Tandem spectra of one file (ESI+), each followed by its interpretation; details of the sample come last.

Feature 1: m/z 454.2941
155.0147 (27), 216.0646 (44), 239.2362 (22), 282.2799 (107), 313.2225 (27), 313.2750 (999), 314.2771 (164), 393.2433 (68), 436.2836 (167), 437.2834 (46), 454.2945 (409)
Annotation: lysophosphatidylethanolamine; LPE 16:0; C21H44NO7P; [M+H]+. tR 6.0 min.
Annotated peaks: 216.0646 = C5H15NO6P+; 282.2799 = C18H36NO+ (C3H9O6P lost); 313.2750 = C19H37O3+ (C2H8NO4P lost); 393.2433 = C19H38O6P+ (C2H7NO lost); 436.2836 = C21H43NO6P+ (H2O lost); 454.2945 = C21H45NO7P+ precursor

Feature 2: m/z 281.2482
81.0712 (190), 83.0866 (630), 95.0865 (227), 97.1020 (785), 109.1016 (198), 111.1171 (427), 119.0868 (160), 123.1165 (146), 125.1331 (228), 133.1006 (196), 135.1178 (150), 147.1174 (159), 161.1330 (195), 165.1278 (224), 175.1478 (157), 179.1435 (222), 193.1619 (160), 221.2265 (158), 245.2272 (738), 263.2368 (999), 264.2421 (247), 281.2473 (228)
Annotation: The ion is C18H33O2+. Class: Fatty Acyls. (p = 1.00). tR 6.0 min.
Annotated peaks: 81.0712 = C6H9+; 83.0866 = C6H11+ (C12H22O2 lost); 95.0865 = C7H11+ (C11H22O2 lost); 97.1020 = C7H13+ (C11H20O2 lost); 109.1016 = C8H13+ (C10H20O2 lost); 111.1171 = C8H15+ (C10H18O2 lost); 119.0868 = C9H11+ (C9H22O2 lost); 123.1165 = C9H15+ (C9H18O2 lost); 125.1331 = C9H17+ (C9H16O2 lost); 133.1006 = C10H13+ (C8H20O2 lost); 135.1178 = C10H15+ (C8H18O2 lost); 147.1174 = C11H15+ (C7H18O2 lost); 165.1278 = C11H17O+ (C7H16O lost); 179.1435 = C12H19O+ (C6H14O lost); 221.2265 = C16H29+ (C2H4O2 lost); 245.2272 = C18H29+ (2 H2O lost); 263.2368 = C18H31O+ (H2O lost); 281.2473 = C18H33O2+ precursor

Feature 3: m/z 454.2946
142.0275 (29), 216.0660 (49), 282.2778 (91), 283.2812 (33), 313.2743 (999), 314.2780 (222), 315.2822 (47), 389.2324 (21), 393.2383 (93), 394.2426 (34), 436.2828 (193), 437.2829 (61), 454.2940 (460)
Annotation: Lipid: LPE 16:0 (C21H44NO7P, [M+H]+). tR 6.0 min.
Annotated peaks: 313.2743 = C19H37O3+ (C2H8NO4P lost); 436.2828 = C21H43NO6P+ (H2O lost); 454.2940 = C21H45NO7P+ precursor

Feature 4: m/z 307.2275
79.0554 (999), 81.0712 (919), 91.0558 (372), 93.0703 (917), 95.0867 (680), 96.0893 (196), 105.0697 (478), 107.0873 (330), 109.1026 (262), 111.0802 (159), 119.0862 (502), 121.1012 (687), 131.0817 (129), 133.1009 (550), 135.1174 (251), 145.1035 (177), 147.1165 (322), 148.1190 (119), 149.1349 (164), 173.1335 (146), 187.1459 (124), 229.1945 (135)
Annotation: The ion is C19H31O3+. (p = 1.00). tR 6.0 min.
Annotated peaks: 79.0554 = C6H7+; 81.0712 = C6H9+; 91.0558 = C7H7+; 93.0703 = C7H9+; 95.0867 = C7H11+; 105.0697 = C8H9+; 109.1026 = C8H13+ (C11H18O3 lost); 111.0802 = C7H11O+ (C12H20O2 lost); 119.0862 = C9H11+ (C10H20O3 lost); 121.1012 = C9H13+ (C10H18O3 lost); 133.1009 = C10H13+ (C9H18O3 lost); 135.1174 = C10H15+ (C9H16O3 lost); 147.1165 = C11H15+ (C8H16O3 lost); 173.1335 = C13H17+ (C6H14O3 lost); 229.1945 = C17H25+ (C2H6O3 lost)

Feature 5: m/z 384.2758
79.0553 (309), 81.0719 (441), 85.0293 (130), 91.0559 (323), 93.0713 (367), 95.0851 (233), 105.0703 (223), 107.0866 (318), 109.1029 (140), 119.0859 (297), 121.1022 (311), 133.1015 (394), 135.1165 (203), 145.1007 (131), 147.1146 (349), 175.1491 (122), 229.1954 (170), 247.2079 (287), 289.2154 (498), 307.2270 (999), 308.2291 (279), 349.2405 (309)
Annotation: C21H38NO5+; most likely C21H34O5 as [M+NH4]+. No structure assigned. (p = 0.90). tR 6.0 min.
Annotated peaks: 79.0553 = C6H7+; 85.0293 = C4H5O2+; 93.0713 = C7H9+; 95.0851 = C7H11+; 105.0703 = C8H9+; 107.0866 = C8H11+; 119.0859 = C9H11+; 121.1022 = C9H13+; 133.1015 = C10H13+; 135.1165 = C10H15+; 145.1007 = C11H13+; 175.1491 = C13H19+; 247.2079 = C17H27O+ (C4H11NO4 lost); 289.2154 = C19H29O2+ (C2H9NO3 lost); 307.2270 = C19H31O3+ (C2H7NO2 lost); 349.2405 = C21H33O4+ (H2O + NH3 lost)

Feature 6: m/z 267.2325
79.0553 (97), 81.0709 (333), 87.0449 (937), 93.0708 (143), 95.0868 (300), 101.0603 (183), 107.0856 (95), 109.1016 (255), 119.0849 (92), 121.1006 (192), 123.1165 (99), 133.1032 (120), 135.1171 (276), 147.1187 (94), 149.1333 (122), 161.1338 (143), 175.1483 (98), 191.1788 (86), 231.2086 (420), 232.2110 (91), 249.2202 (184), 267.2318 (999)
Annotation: The ion is C17H31O2+. (p = 1.00). tR 6.0 min.
Annotated peaks: 79.0553 = C6H7+ (C11H24O2 lost); 81.0709 = C6H9+ (C11H22O2 lost); 87.0449 = C4H7O2+ (C13H24 lost); 93.0708 = C7H9+ (C10H22O2 lost); 95.0868 = C7H11+ (C10H20O2 lost); 101.0603 = C5H9O2+ (C12H22 lost); 107.0856 = C8H11+ (C9H20O2 lost); 109.1016 = C8H13+ (C9H18O2 lost); 119.0849 = C9H11+ (C8H20O2 lost); 121.1006 = C9H13+ (C8H18O2 lost); 123.1165 = C9H15+ (C8H16O2 lost); 135.1171 = C10H15+ (C7H16O2 lost); 149.1333 = C11H17+ (C6H14O2 lost); 191.1788 = C14H23+ (C3H8O2 lost); 267.2318 = C17H31O2+ precursor

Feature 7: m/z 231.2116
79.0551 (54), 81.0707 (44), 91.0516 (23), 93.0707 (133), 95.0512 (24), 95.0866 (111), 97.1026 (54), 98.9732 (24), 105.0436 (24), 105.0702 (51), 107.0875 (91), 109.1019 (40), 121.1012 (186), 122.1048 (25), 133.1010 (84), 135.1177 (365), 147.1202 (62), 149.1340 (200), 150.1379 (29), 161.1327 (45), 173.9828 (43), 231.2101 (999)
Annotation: The ion is C17H27+. (p = 1.00). tR 6.0 min.
Annotated peaks: 79.0551 = C6H7+ (C11H20 lost); 81.0707 = C6H9+ (C11H18 lost); 93.0707 = C7H9+ (C10H18 lost); 95.0866 = C7H11+ (C10H16 lost); 97.1026 = C7H13+ (C10H14 lost); 105.0702 = C8H9+ (C9H18 lost); 109.1019 = C8H13+ (C9H14 lost); 121.1012 = C9H13+ (C8H14 lost); 133.1010 = C10H13+ (C7H14 lost); 135.1177 = C10H15+ (C7H12 lost); 149.1340 = C11H17+ (C6H10 lost); 161.1327 = C12H17+ (C5H10 lost); 231.2101 = C17H27+ precursor
Chance of each structure for C17H28O [M+H-H2O]+: 0.04 OC1(C2CCC3CCCCC3C2)C2CCCCC21; 0.04 8-(cyclohepten-1-yl)spiro[4.5]decan-8-ol, OC1(C2=CCCCCC2)CCC2(CCCC2)CC1; 0.04 di(cycloocten-1-yl)methanol, OC(C1=CCCCCCC1)C1=CCCCCCC1; 0.88 none of these

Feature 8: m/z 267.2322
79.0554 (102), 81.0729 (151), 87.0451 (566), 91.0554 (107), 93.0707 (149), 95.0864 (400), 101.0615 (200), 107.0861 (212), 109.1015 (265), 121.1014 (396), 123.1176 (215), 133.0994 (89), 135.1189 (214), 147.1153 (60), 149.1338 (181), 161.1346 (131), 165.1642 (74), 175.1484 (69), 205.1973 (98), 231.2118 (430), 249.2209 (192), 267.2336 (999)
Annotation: The ion is C17H31O2+. (p = 1.00). tR 6.1 min.
Annotated peaks: 79.0554 = C6H7+ (C11H24O2 lost); 87.0451 = C4H7O2+ (C13H24 lost); 91.0554 = C7H7+ (C10H24O2 lost); 93.0707 = C7H9+ (C10H22O2 lost); 95.0864 = C7H11+ (C10H20O2 lost); 107.0861 = C8H11+ (C9H20O2 lost); 109.1015 = C8H13+ (C9H18O2 lost); 121.1014 = C9H13+ (C8H18O2 lost); 123.1176 = C9H15+ (C8H16O2 lost); 149.1338 = C11H17+ (C6H14O2 lost); 165.1642 = C12H21+ (C5H10O2 lost); 205.1973 = C15H25+ (C2H6O2 lost); 231.2118 = C17H27+ (2 H2O lost); 249.2209 = C17H29O+ (H2O lost); 267.2336 = C17H31O2+ precursor

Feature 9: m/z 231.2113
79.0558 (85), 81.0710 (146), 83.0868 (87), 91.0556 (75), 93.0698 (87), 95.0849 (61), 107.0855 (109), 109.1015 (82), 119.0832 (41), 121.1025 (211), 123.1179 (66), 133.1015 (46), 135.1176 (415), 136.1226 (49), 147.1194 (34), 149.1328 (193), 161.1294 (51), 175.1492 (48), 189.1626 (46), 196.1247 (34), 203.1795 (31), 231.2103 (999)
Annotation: The ion is C17H27+. (p = 1.00). tR 6.1 min.
Annotated peaks: 81.0710 = C6H9+ (C11H18 lost); 83.0868 = C6H11+ (C11H16 lost); 91.0556 = C7H7+ (C10H20 lost); 93.0698 = C7H9+ (C10H18 lost); 95.0849 = C7H11+ (C10H16 lost); 107.0855 = C8H11+ (C9H16 lost); 109.1015 = C8H13+ (C9H14 lost); 121.1025 = C9H13+ (C8H14 lost); 123.1179 = C9H15+ (C8H12 lost); 133.1015 = C10H13+ (C7H14 lost); 135.1176 = C10H15+ (C7H12 lost); 149.1328 = C11H17+ (C6H10 lost); 175.1492 = C13H19+ (C4H8 lost); 203.1795 = C15H23+ (C2H4 lost); 231.2103 = C17H27+ precursor
Chance of each structure for C17H28O [M+H-H2O]+: 0.04 OC1(C2CCC3CCCCC3C2)C2CCCCC21; 0.04 8-(cyclohepten-1-yl)spiro[4.5]decan-8-ol, OC1(C2=CCCCCC2)CCC2(CCCC2)CC1; 0.04 di(cycloocten-1-yl)methanol, OC(C1=CCCCCCC1)C1=CCCCCCC1; 0.88 none of these

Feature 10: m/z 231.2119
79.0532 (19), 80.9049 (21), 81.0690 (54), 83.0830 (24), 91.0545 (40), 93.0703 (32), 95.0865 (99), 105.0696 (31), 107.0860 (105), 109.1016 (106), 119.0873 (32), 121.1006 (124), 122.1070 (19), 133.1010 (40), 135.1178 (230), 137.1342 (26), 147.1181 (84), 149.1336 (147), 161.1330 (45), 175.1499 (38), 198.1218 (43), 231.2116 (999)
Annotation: The ion is C17H27+. (p = 1.00). tR 6.1 min.
Annotated peaks: 81.0690 = C6H9+ (C11H18 lost); 91.0545 = C7H7+ (C10H20 lost); 93.0703 = C7H9+ (C10H18 lost); 95.0865 = C7H11+ (C10H16 lost); 105.0696 = C8H9+ (C9H18 lost); 107.0860 = C8H11+ (C9H16 lost); 109.1016 = C8H13+ (C9H14 lost); 121.1006 = C9H13+ (C8H14 lost); 133.1010 = C10H13+ (C7H14 lost); 135.1178 = C10H15+ (C7H12 lost); 137.1342 = C10H17+ (C7H10 lost); 147.1181 = C11H15+ (C6H12 lost); 149.1336 = C11H17+ (C6H10 lost); 161.1330 = C12H17+ (C5H10 lost); 175.1499 = C13H19+ (C4H8 lost); 231.2116 = C17H27+ precursor
Chance of each structure for C17H28O [M+H-H2O]+: 0.04 OC1(C2CCC3CCCCC3C2)C2CCCCC21; 0.04 8-(cyclohepten-1-yl)spiro[4.5]decan-8-ol, OC1(C2=CCCCCC2)CCC2(CCCC2)CC1; 0.04 di(cycloocten-1-yl)methanol, OC(C1=CCCCCCC1)C1=CCCCCCC1; 0.88 none of these

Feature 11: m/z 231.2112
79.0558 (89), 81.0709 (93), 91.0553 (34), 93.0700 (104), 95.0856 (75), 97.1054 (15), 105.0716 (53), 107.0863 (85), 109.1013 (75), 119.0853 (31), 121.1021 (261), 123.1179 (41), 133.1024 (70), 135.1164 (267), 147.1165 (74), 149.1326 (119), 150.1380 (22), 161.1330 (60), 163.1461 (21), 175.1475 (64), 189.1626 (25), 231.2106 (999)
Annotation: The ion is C17H27+. (p = 1.00). tR 6.1 min.
Annotated peaks: 81.0709 = C6H9+ (C11H18 lost); 91.0553 = C7H7+ (C10H20 lost); 93.0700 = C7H9+ (C10H18 lost); 95.0856 = C7H11+ (C10H16 lost); 107.0863 = C8H11+ (C9H16 lost); 109.1013 = C8H13+ (C9H14 lost); 119.0853 = C9H11+ (C8H16 lost); 121.1021 = C9H13+ (C8H14 lost); 123.1179 = C9H15+ (C8H12 lost); 133.1024 = C10H13+ (C7H14 lost); 135.1164 = C10H15+ (C7H12 lost); 147.1165 = C11H15+ (C6H12 lost); 149.1326 = C11H17+ (C6H10 lost); 161.1330 = C12H17+ (C5H10 lost); 175.1475 = C13H19+ (C4H8 lost); 231.2106 = C17H27+ precursor
Chance of each structure for C17H28O [M+H-H2O]+: 0.04 OC1(C2CCC3CCCCC3C2)C2CCCCC21; 0.04 8-(cyclohepten-1-yl)spiro[4.5]decan-8-ol, OC1(C2=CCCCCC2)CCC2(CCCC2)CC1; 0.04 di(cycloocten-1-yl)methanol, OC(C1=CCCCCCC1)C1=CCCCCCC1; 0.88 none of these

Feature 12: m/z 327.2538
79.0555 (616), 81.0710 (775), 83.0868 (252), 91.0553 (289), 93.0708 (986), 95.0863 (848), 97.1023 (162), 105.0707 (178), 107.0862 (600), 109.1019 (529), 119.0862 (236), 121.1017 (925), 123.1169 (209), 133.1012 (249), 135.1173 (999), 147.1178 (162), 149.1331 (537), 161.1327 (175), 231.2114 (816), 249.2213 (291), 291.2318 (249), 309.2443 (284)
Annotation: C19H35O4+; most likely C19H34O4 as [M+H]+. No structure assigned. Class: Fatty Acyls. (p = 0.82). tR 6.1 min.
Annotated peaks: 79.0555 = C6H7+; 81.0710 = C6H9+; 83.0868 = C6H11+; 91.0553 = C7H7+; 93.0708 = C7H9+; 95.0863 = C7H11+; 97.1023 = C7H13+; 105.0707 = C8H9+; 107.0862 = C8H11+; 109.1019 = C8H13+; 119.0862 = C9H11+; 121.1017 = C9H13+; 123.1169 = C9H15+; 133.1012 = C10H13+ (C9H22O4 lost); 135.1173 = C10H15+ (C9H20O4 lost); 147.1178 = C11H15+ (C8H20O4 lost); 149.1331 = C11H17+ (C8H18O4 lost); 161.1327 = C12H17+ (C7H18O4 lost); 231.2114 = C17H27+ (C2H8O4 lost); 249.2213 = C17H29O+ (C2H6O3 lost); 291.2318 = C19H31O2+ (2 H2O lost); 309.2443 = C19H33O3+ (H2O lost)
Chance of each structure for C19H34O4 [M+H]+: 0.30 Avocadyne Acetate, C#CCCCCCCCCCCCC(O)CC(O)COC(C)=O; 0.05 1,2-dihydroxyheptadec-16-yn-4-yl acetate, C#CCCCCCCCCCCCC(CC(O)CO)OC(C)=O; 0.65 none of these

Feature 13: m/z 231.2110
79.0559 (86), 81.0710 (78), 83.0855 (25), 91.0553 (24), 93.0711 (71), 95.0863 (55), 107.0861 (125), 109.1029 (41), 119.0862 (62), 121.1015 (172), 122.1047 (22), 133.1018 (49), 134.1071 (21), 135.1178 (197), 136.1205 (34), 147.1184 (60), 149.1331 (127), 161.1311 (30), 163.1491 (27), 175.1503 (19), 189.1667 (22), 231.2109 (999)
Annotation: The ion is C17H27+. (p = 1.00). tR 6.1 min.
Annotated peaks: 81.0710 = C6H9+ (C11H18 lost); 83.0855 = C6H11+ (C11H16 lost); 91.0553 = C7H7+ (C10H20 lost); 93.0711 = C7H9+ (C10H18 lost); 95.0863 = C7H11+ (C10H16 lost); 107.0861 = C8H11+ (C9H16 lost); 119.0862 = C9H11+ (C8H16 lost); 121.1015 = C9H13+ (C8H14 lost); 133.1018 = C10H13+ (C7H14 lost); 135.1178 = C10H15+ (C7H12 lost); 147.1184 = C11H15+ (C6H12 lost); 149.1331 = C11H17+ (C6H10 lost); 163.1491 = C12H19+ (C5H8 lost); 231.2109 = C17H27+ precursor
Chance of each structure for C17H28O [M+H-H2O]+: 0.04 OC1(C2CCC3CCCCC3C2)C2CCCCC21; 0.04 8-(cyclohepten-1-yl)spiro[4.5]decan-8-ol, OC1(C2=CCCCCC2)CCC2(CCCC2)CC1; 0.04 di(cycloocten-1-yl)methanol, OC(C1=CCCCCCC1)C1=CCCCCCC1; 0.88 none of these

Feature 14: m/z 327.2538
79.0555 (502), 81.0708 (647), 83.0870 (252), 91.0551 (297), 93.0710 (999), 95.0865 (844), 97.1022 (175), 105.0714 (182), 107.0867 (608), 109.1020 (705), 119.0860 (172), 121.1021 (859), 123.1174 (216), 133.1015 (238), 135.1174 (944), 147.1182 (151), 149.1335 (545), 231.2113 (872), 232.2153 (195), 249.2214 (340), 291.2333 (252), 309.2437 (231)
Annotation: C19H35O4+; most likely C19H34O4 as [M+H]+. No structure assigned. Class: Fatty Acyls. (p = 0.81). tR 6.1 min.
Annotated peaks: 79.0555 = C6H7+; 81.0708 = C6H9+; 83.0870 = C6H11+; 91.0551 = C7H7+; 93.0710 = C7H9+; 95.0865 = C7H11+; 97.1022 = C7H13+; 105.0714 = C8H9+; 107.0867 = C8H11+; 109.1020 = C8H13+; 119.0860 = C9H11+; 121.1021 = C9H13+; 123.1174 = C9H15+; 133.1015 = C10H13+ (C9H22O4 lost); 135.1174 = C10H15+ (C9H20O4 lost); 147.1182 = C11H15+ (C8H20O4 lost); 149.1335 = C11H17+ (C8H18O4 lost); 231.2113 = C17H27+ (C2H8O4 lost); 249.2214 = C17H29O+ (C2H6O3 lost); 291.2333 = C19H31O2+ (2 H2O lost); 309.2437 = C19H33O3+ (H2O lost)
Chance of each structure for C19H34O4 [M+H]+: 0.30 Avocadyne Acetate, C#CCCCCCCCCCCCC(O)CC(O)COC(C)=O; 0.05 1,2-dihydroxyheptadec-16-yn-4-yl acetate, C#CCCCCCCCCCCCC(CC(O)CO)OC(C)=O; 0.65 none of these

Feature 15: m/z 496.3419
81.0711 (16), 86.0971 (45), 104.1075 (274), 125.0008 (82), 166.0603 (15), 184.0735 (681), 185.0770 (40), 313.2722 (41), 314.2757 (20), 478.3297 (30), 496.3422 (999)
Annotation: Lipid: LPC 16:0 (C24H50NO7P, [M+H]+). tR 6.1 min.
Annotated peaks: 86.0971 = C5H12N+; 104.1075 = C5H14NO+; 125.0008 = C2H6O4P+; 184.0735 = C5H15NO4P+; 478.3297 = C24H49NO6P+ (H2O lost); 496.3422 = C24H51NO7P+ precursor

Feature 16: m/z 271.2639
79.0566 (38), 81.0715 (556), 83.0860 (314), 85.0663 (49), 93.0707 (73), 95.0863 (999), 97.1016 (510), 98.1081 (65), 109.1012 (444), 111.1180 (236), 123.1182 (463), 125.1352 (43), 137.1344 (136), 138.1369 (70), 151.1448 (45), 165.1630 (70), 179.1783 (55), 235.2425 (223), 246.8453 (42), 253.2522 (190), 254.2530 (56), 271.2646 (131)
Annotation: The ion is C17H35O2+. (p = 1.00). tR 6.1 min.
Annotated peaks: 83.0860 = C6H11+ (C11H24O2 lost); 85.0663 = C5H9O+ (C12H26O lost); 93.0707 = C7H9+ (C10H26O2 lost); 95.0863 = C7H11+ (C10H24O2 lost); 97.1016 = C7H13+ (C10H22O2 lost); 109.1012 = C8H13+ (C9H22O2 lost); 111.1180 = C8H15+ (C9H20O2 lost); 123.1182 = C9H15+ (C8H20O2 lost); 235.2425 = C17H31+ (2 H2O lost); 253.2522 = C17H33O+ (H2O lost); 271.2646 = C17H35O2+ precursor

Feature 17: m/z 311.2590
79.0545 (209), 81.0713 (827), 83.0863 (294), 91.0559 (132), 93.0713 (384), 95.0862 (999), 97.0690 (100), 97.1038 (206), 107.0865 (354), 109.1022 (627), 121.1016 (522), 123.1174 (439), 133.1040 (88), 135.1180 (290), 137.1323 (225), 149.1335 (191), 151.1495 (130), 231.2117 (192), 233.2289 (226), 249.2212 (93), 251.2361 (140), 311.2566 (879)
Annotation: The ion is C19H35O3+. Class: Fatty Acyls. (p = 1.00). tR 6.2 min.
Annotated peaks: 79.0545 = C6H7+; 81.0713 = C6H9+; 83.0863 = C6H11+; 93.0713 = C7H9+; 95.0862 = C7H11+; 107.0865 = C8H11+; 109.1022 = C8H13+; 121.1016 = C9H13+ (C10H22O3 lost); 123.1174 = C9H15+ (C10H20O3 lost); 135.1180 = C10H15+ (C9H20O3 lost); 137.1323 = C10H17+ (C9H18O3 lost); 149.1335 = C11H17+ (C8H18O3 lost); 151.1495 = C11H19+ (C8H16O3 lost); 231.2117 = C17H27+ (C2H8O3 lost); 233.2289 = C17H29+ (C2H6O3 lost); 249.2212 = C17H29O+ (C2H6O2 lost); 251.2361 = C17H31O+ (C2H4O2 lost); 311.2566 = C19H35O3+ precursor

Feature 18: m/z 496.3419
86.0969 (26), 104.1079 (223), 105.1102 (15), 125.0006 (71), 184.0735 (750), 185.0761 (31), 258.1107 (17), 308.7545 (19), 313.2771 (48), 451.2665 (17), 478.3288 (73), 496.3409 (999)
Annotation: Lipid: LPC 16:0 (C24H50NO7P, [M+H]+). tR 6.2 min.
Annotated peaks: 104.1079 = C5H14NO+; 125.0006 = C2H6O4P+; 184.0735 = C5H15NO4P+; 478.3288 = C24H49NO6P+ (H2O lost); 496.3409 = C24H51NO7P+ precursor

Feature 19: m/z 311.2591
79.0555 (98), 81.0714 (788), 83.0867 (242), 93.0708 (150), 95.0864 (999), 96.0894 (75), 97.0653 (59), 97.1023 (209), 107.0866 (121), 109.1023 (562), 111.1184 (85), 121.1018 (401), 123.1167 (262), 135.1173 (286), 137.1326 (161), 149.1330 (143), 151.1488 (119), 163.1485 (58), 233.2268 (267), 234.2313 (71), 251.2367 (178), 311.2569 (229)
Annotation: The ion is C19H35O3+. Class: Fatty Acyls. (p = 1.00). tR 6.2 min.
Annotated peaks: 79.0555 = C6H7+; 81.0714 = C6H9+; 83.0867 = C6H11+; 93.0708 = C7H9+; 95.0864 = C7H11+; 97.0653 = C6H9O+; 97.1023 = C7H13+; 107.0866 = C8H11+; 109.1023 = C8H13+; 111.1184 = C8H15+; 121.1018 = C9H13+ (C10H22O3 lost); 123.1167 = C9H15+ (C10H20O3 lost); 135.1173 = C10H15+ (C9H20O3 lost); 137.1326 = C10H17+ (C9H18O3 lost); 149.1330 = C11H17+ (C8H18O3 lost); 151.1488 = C11H19+ (C8H16O3 lost); 163.1485 = C12H19+ (C7H16O3 lost); 233.2268 = C17H29+ (C2H6O3 lost); 251.2367 = C17H31O+ (C2H4O2 lost); 311.2569 = C19H35O3+ precursor

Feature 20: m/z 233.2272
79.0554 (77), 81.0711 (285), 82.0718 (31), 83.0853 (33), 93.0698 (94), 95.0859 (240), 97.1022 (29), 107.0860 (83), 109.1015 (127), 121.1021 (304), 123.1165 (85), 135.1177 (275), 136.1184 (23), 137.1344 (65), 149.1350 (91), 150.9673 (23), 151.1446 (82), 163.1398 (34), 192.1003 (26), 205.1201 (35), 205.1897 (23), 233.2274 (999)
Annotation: The ion is C17H29+. (p = 1.00). tR 6.2 min.
Annotated peaks: 79.0554 = C6H7+ (C11H22 lost); 81.0711 = C6H9+ (C11H20 lost); 83.0853 = C6H11+ (C11H18 lost); 93.0698 = C7H9+ (C10H20 lost); 95.0859 = C7H11+ (C10H18 lost); 97.1022 = C7H13+ (C10H16 lost); 107.0860 = C8H11+ (C9H18 lost); 109.1015 = C8H13+ (C9H16 lost); 121.1021 = C9H13+ (C8H16 lost); 123.1165 = C9H15+ (C8H14 lost); 135.1177 = C10H15+ (C7H14 lost); 233.2274 = C17H29+ precursor
Chance of each structure for C17H30O [M+H-H2O]+: 0.11 heptadeca-7,9,12-trien-6-ol, CCCCC=CCC=CC=CC(O)CCCCC; 0.04 C=CCCCCCC(O)C=CC=CCCCCC (in silico); 0.85 none of these

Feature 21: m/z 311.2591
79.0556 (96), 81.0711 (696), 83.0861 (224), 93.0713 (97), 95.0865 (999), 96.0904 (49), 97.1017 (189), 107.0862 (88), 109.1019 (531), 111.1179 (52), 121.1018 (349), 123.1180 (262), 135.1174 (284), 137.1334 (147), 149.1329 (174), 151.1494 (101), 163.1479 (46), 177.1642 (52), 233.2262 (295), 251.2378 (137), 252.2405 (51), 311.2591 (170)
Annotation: The ion is C19H35O3+. Class: Fatty Acyls. (p = 1.00). tR 6.2 min.
Annotated peaks: 79.0556 = C6H7+; 81.0711 = C6H9+; 83.0861 = C6H11+; 93.0713 = C7H9+; 95.0865 = C7H11+; 97.1017 = C7H13+; 107.0862 = C8H11+; 109.1019 = C8H13+; 111.1179 = C8H15+; 121.1018 = C9H13+ (C10H22O3 lost); 123.1180 = C9H15+ (C10H20O3 lost); 135.1174 = C10H15+ (C9H20O3 lost); 137.1334 = C10H17+ (C9H18O3 lost); 149.1329 = C11H17+ (C8H18O3 lost); 151.1494 = C11H19+ (C8H16O3 lost); 163.1479 = C12H19+ (C7H16O3 lost); 177.1642 = C13H21+ (C6H14O3 lost); 233.2262 = C17H29+ (C2H6O3 lost); 251.2378 = C17H31O+ (C2H4O2 lost); 311.2591 = C19H35O3+ precursor

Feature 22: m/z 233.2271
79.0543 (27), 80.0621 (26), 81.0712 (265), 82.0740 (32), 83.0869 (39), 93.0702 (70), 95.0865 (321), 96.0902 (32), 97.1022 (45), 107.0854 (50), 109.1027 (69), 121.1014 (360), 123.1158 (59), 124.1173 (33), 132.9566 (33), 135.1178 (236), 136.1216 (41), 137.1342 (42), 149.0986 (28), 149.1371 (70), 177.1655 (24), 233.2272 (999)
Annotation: The ion is C17H29+. (p = 1.00). tR 6.2 min.
Annotated peaks: 79.0543 = C6H7+ (C11H22 lost); 81.0712 = C6H9+ (C11H20 lost); 83.0869 = C6H11+ (C11H18 lost); 93.0702 = C7H9+ (C10H20 lost); 95.0865 = C7H11+ (C10H18 lost); 97.1022 = C7H13+ (C10H16 lost); 107.0854 = C8H11+ (C9H18 lost); 109.1027 = C8H13+ (C9H16 lost); 121.1014 = C9H13+ (C8H16 lost); 135.1178 = C10H15+ (C7H14 lost); 137.1342 = C10H17+ (C7H12 lost); 177.1655 = C13H21+ (C4H8 lost); 233.2272 = C17H29+ precursor

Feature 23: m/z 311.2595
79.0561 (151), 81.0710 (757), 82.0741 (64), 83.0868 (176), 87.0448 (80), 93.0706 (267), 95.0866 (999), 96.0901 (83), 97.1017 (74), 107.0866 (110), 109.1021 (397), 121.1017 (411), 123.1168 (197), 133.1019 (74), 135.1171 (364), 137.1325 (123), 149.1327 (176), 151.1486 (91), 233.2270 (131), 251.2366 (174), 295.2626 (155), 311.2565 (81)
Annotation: The ion is C19H35O3+. Class: Fatty Acyls. (p = 1.00). tR 6.2 min.
Annotated peaks: 81.0710 = C6H9+; 83.0868 = C6H11+; 87.0448 = C4H7O2+; 93.0706 = C7H9+; 95.0866 = C7H11+; 97.1017 = C7H13+; 107.0866 = C8H11+; 109.1021 = C8H13+; 121.1017 = C9H13+ (C10H22O3 lost); 123.1168 = C9H15+ (C10H20O3 lost); 133.1019 = C10H13+ (C9H22O3 lost); 135.1171 = C10H15+ (C9H20O3 lost); 137.1325 = C10H17+ (C9H18O3 lost); 149.1327 = C11H17+ (C8H18O3 lost); 151.1486 = C11H19+ (C8H16O3 lost); 233.2270 = C17H29+ (C2H6O3 lost); 251.2366 = C17H31O+ (C2H4O2 lost); 311.2565 = C19H35O3+ precursor

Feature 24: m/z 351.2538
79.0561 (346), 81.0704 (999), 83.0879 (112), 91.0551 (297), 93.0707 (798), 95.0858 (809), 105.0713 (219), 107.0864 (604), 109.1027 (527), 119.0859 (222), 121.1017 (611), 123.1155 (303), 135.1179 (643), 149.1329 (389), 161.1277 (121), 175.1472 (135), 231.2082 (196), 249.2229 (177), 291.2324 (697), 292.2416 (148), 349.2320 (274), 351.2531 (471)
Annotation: The ion is C21H35O4+. (p = 0.97). tR 6.2 min.
Annotated peaks: 81.0704 = C6H9+; 91.0551 = C7H7+; 93.0707 = C7H9+; 95.0858 = C7H11+; 105.0713 = C8H9+; 107.0864 = C8H11+; 109.1027 = C8H13+; 119.0859 = C9H11+; 121.1017 = C9H13+; 135.1179 = C10H15+; 149.1329 = C11H17+; 249.2229 = C17H29O+ (C4H6O3 lost); 291.2324 = C19H31O2+ (C2H4O2 lost); 292.2416 = C19H32O2+•; 351.2531 = C21H35O4+ precursor

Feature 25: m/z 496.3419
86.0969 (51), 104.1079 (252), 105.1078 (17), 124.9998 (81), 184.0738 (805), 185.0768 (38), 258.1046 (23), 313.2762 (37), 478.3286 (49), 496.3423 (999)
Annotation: Lipid: LPC 16:0 (C24H50NO7P, [M+H]+). tR 6.2 min.
Annotated peaks: 86.0969 = C5H12N+; 104.1079 = C5H14NO+; 124.9998 = C2H6O4P+; 184.0738 = C5H15NO4P+; 313.2762 = C19H37O3+ (C5H14NO4P lost); 478.3286 = C24H49NO6P+ (H2O lost); 496.3423 = C24H51NO7P+ precursor

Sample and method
Organism or sample type: Homo sapiens
Acquired on: impact
Clinical group: healthy
Material: feces
Method: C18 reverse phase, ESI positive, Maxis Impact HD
Time: day 24
Extract: ethanol-water (9:1)
Project: Malawi Legume Study
